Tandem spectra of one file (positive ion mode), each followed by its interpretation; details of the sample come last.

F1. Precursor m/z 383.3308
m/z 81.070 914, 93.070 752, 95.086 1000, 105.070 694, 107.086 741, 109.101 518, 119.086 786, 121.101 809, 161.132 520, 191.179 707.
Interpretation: The ion is C27H43O+. Class: Prenol lipids. tR 505 s.

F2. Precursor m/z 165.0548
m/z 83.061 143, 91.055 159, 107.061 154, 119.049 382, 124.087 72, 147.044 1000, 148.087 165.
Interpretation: The ion is C9H9O3+. tR 517 s.

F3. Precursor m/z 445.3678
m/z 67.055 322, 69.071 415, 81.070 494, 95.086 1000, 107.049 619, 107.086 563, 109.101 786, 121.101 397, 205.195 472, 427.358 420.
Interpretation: Level 3: related to the [M+H]+ ion of Allobetulin, CC1(C)CCC23CCC4(C)C(CCC5C6(C)CCC(O)C(C)(C)C6CCC54C)C2C1OC3, with +O -CH2 (+1.9793 Da). Formula C29H48O3, [M+H]+. The link is tentative. tR 528 s.

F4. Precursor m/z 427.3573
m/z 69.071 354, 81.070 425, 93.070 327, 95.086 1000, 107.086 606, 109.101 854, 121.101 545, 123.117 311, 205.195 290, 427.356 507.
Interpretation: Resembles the [M+H-H2O]+ spectrum of Katonic acid methyl ester (COC(=O)C1(C)CCC2(C)CCC3(C)C(=CCC4C5(C)CCC(O)C(C)(C)C5CCC43C)C2C1, m/z 453.3727); the precursor differs by -C2H2. That gives C29H47O2+. The scaffold is a hypothesis. Co-elutes with F3, which gives this ion as a fragment: possibly formed in the source. tR 530 s.

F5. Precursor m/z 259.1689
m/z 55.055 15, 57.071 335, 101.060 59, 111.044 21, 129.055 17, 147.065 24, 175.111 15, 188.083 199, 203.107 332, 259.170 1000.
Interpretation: The ion is C17H23O2+. tR 549 s.

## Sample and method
Acquired on: Q Exactive Plus
Setting: city: Saint Petersburg
Material: backyard soil
Method: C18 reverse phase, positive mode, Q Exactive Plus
State: FL
Extract: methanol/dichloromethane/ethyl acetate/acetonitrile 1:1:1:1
Dataset: Universtiy of Oklahoma USA soils 2019
Repository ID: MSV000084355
